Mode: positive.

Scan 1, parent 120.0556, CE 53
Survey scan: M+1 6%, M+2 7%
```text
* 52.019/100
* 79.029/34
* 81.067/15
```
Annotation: Peaks explained: 79.029 C4H3N2+, 52.019 C3H2N+. Composition C6H6N3+; not identified further. Confidence 0.91. It comes off at 4.1 min.

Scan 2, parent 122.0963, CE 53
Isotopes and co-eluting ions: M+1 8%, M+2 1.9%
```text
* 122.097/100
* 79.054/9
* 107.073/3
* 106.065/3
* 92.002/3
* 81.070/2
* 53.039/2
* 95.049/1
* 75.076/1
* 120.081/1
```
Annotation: C8H12N+; most likely C8H11N as [M+H]+. No structure assigned. Confidence 0.97. It comes off at 4.1 min.
Candidates for C8H11N [M+H]+, with the chance of each: 2,4,6-Trimethylpyridine, Cc1cc(C)nc(C)c1 0.35; 3,5-Xylidine, Cc1cc(C)cc(N)c1 0.04; 2,3,6-trimethylpyridine, Cc1ccc(C)c(C)n1 0.03; something else 0.58

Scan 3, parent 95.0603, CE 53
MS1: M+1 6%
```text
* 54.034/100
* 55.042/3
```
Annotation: Composition C5H7N2+; not identified further. Confidence 0.97. It comes off at 4.2 min.

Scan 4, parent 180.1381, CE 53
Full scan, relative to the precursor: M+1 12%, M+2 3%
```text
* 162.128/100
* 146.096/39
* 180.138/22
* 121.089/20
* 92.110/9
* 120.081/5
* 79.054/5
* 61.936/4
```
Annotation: Composition C11H18NO+; not identified further. Confidence 1.00. It comes off at 4.2 min.

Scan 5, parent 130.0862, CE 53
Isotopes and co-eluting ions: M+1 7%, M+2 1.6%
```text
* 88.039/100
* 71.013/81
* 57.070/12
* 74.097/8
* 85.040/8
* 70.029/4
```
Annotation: C6H12NO2+; most likely C6H11NO2 as [M+H]+. No structure assigned. Confidence 0.95. It comes off at 4.3 min.
Candidates for C6H11NO2 [M+H]+, with the chance of each: CC(C)NC(=O)C=CO (in silico) 0.09; 3-propoxyprop-2-enamide, CCCOC=CC(N)=O 0.03; 3-hydroxy-N-propylprop-2-enamide, CCCNC(=O)C=CO 0.03; something else 0.85

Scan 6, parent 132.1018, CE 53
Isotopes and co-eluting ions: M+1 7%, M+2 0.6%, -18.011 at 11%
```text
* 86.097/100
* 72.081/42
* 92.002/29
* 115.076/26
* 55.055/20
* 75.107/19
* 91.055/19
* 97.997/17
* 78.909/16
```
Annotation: Assigned ions: 115.076 C6H11O2+, 86.097 C5H12N+, 72.081 C4H10N+, 55.055 C4H7+. C6H14NO2+; most likely C6H13NO2 as [M+H]+. No structure assigned. Confidence 0.94. It comes off at 4.3 min.

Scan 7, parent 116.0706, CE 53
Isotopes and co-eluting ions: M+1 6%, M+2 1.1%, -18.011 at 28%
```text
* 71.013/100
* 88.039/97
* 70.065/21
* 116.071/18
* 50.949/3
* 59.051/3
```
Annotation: Assigned ions: 88.039 C3H6NO2+, 71.013 C3H3O2+, 70.065 C4H8N+. C5H10NO2+; most likely C5H9NO2 as [M+H]+. No structure assigned. Confidence 0.97. It comes off at 4.3 min.

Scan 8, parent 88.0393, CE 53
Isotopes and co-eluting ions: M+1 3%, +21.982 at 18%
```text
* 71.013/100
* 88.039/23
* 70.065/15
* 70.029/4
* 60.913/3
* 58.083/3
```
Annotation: Composition C3H6NO2+; not identified further. Confidence 1.00. It comes off at 4.3 min.

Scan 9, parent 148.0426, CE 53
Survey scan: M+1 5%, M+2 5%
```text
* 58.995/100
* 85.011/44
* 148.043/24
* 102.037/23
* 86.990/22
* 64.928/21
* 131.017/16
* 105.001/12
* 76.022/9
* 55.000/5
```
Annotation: Composition C5H10NO2S+; not identified further. Confidence 1.00. It comes off at 4.4 min.

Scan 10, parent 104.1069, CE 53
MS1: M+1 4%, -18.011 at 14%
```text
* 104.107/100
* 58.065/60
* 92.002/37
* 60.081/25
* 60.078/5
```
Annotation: Composition C5H14NO+; not identified further. Confidence 1.00. It comes off at 4.4 min.

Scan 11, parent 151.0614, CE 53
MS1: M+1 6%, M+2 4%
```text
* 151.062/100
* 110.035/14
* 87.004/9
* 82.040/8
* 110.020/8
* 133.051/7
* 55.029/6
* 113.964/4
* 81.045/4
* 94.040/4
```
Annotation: Composition C6H7N4O+; not identified further. Confidence 1.00. It comes off at 4.4 min.

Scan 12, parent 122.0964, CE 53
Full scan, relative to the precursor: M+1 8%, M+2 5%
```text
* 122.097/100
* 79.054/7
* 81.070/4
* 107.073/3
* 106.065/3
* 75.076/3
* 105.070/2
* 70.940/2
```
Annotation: Assigned ions: 106.065 C7H8N+, 81.070 C6H9+, 79.054 C6H7+. Composition C8H12N+; not identified further. Confidence 1.00. It comes off at 4.5 min.

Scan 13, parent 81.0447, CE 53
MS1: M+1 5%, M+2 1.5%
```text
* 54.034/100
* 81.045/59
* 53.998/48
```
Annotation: C4H5N2+; most likely C4H4N2 as [M+H]+. No structure assigned. Confidence 0.90. It comes off at 4.6 min.
Candidates for C4H4N2 [M+H]+, with the chance of each: Pyrimidine, c1cncnc1 0.30; Pyrazine, c1cnccn1 0.17; Succinonitrile, N#CCCC#N 0.09; Pyridazine, c1ccnnc1 0.08; cyclobut-3-ene-1,2-diimine, N=c1ccc1=N 0.06; something else 0.30

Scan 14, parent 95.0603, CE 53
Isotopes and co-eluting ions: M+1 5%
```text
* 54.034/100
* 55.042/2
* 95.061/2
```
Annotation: Composition C5H7N2+; not identified further. Confidence 1.00. It comes off at 4.6 min.

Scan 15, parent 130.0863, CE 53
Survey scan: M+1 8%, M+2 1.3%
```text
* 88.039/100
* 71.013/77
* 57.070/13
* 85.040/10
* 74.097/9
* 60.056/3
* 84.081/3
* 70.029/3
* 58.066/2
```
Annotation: C6H12NO2+; most likely C6H11NO2 as [M+H]+. No structure assigned. Confidence 0.95. It comes off at 4.6 min.
Candidates for C6H11NO2 [M+H]+, with the chance of each: CC(C)NC(=O)C=CO (in silico) 0.09; 3-propoxyprop-2-enamide, CCCOC=CC(N)=O 0.03; 3-hydroxy-N-propylprop-2-enamide, CCCNC(=O)C=CO 0.03; something else 0.85

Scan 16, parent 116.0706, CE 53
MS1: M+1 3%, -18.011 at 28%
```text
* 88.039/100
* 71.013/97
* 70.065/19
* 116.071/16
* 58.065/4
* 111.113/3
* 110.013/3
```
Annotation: C5H10NO2+; most likely C5H9NO2 as [M+H]+. No structure assigned. Confidence 0.96. It comes off at 4.7 min.

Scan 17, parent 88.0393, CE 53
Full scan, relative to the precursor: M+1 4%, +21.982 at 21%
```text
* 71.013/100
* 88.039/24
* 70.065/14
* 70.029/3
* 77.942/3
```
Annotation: Composition C3H6NO2+; not identified further. Confidence 1.00. It comes off at 4.7 min.

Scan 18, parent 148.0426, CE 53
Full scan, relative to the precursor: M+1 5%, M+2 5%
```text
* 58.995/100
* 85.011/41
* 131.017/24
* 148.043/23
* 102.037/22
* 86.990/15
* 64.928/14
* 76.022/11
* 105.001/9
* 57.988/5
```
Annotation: Fragment formulas: 131.017 C5H7O2S+, 85.011 C4H5S+, 58.995 C2H3S+. Composition C5H10NO2S+; not identified further. Confidence 1.00. It comes off at 4.7 min.

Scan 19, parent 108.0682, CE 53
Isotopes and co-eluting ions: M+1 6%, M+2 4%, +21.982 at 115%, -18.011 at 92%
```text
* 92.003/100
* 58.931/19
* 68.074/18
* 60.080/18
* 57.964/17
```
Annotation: No annotation. It comes off at 4.8 min.

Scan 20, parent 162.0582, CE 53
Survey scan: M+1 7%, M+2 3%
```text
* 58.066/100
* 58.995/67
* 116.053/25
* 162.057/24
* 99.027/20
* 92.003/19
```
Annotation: Composition C6H12NO2S+; not identified further. Confidence 1.00. It comes off at 4.8 min.

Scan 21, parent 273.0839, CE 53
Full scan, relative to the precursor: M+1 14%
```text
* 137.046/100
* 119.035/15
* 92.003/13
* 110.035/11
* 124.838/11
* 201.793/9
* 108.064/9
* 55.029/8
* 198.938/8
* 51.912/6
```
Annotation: Composition C10H9N8O2+; not identified further. Confidence 0.98. It comes off at 4.8 min.

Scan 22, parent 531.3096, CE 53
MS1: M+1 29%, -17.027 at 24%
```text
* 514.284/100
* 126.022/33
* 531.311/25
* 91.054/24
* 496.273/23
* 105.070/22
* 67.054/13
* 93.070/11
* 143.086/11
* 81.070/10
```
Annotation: Ion formula probably C26H47N2O7S+. Another ion of the same compound would help confirm this. Confidence 0.57. It comes off at 4.9 min.

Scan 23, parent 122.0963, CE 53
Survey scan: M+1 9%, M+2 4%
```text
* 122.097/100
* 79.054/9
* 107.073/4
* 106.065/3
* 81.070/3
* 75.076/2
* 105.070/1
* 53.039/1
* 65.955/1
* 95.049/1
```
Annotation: C8H12N+; most likely C8H11N as [M+H]+. No structure assigned. Confidence 0.98. It comes off at 4.9 min.
Candidates for C8H11N [M+H]+, with the chance of each: 2,4,6-Trimethylpyridine, Cc1cc(C)nc(C)c1 0.35; 3,5-Xylidine, Cc1cc(C)cc(N)c1 0.04; 2,3,6-trimethylpyridine, Cc1ccc(C)c(C)n1 0.03; something else 0.58

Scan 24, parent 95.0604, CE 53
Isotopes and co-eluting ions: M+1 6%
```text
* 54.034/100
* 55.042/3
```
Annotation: Composition C5H7N2+; not identified further. Confidence 1.00. It comes off at 5.0 min.

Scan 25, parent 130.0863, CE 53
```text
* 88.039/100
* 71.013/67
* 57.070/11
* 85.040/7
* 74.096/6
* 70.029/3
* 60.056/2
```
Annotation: Peaks explained: 88.039 C3H6NO2+, 74.096 C4H12N+, 71.013 C3H3O2+, 57.070 C4H9+. C6H12NO2+; most likely C6H11NO2 as [M+H]+. No structure assigned. Confidence 0.95. It comes off at 5.0 min.
Candidates for C6H11NO2 [M+H]+, with the chance of each: CC(C)NC(=O)C=CO (in silico) 0.09; 3-propoxyprop-2-enamide, CCCOC=CC(N)=O 0.03; 3-hydroxy-N-propylprop-2-enamide, CCCNC(=O)C=CO 0.03; something else 0.85

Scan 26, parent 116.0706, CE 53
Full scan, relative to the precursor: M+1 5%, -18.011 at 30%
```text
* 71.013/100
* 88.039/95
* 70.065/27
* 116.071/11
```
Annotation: C5H10NO2+; most likely C5H9NO2 as [M+H]+. No structure assigned. Confidence 0.97. It comes off at 5.1 min.

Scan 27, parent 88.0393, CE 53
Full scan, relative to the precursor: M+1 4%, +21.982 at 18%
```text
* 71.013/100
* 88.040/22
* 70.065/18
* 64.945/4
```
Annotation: Composition C3H6NO2+; not identified further. Confidence 1.00. It comes off at 5.1 min.

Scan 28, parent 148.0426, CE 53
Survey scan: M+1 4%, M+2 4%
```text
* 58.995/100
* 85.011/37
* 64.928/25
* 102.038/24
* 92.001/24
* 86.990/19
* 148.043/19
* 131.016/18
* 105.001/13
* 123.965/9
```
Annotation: Assigned ions: 85.011 C4H5S+, 58.995 C2H3S+. Composition C5H10NO2S+; not identified further. Confidence 1.00. It comes off at 5.1 min.

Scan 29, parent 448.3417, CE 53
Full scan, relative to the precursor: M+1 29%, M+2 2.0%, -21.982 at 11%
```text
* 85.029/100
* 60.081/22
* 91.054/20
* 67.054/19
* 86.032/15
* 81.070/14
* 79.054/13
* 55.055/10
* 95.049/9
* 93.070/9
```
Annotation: Level 3: C27H45NO4 | [M+H]+ | CAR 20:4 or isomer. It comes off at 5.1 min.

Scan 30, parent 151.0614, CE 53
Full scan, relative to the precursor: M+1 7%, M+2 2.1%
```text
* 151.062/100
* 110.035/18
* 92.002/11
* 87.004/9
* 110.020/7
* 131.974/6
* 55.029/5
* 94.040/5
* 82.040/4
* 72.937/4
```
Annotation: Assigned ions: 110.035 C4H4N3O+, 55.029 C2H3N2+. Composition C6H7N4O+; not identified further. Confidence 1.00. It comes off at 5.2 min.

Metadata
Acquired on: Thermo Q Exactive Orbitrap
Preparation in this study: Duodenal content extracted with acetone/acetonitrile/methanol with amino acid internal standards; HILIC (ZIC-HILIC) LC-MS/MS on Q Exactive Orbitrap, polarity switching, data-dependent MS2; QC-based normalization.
Sample metadata: run type: pooled QC; sample source: Quality Control; chromatography: HILIC; Merck SeQuant ZIC-HILIC (150 x 2.1 mm, 5 µm); treatment group: Quality Control; material: Duodenum
Dataset: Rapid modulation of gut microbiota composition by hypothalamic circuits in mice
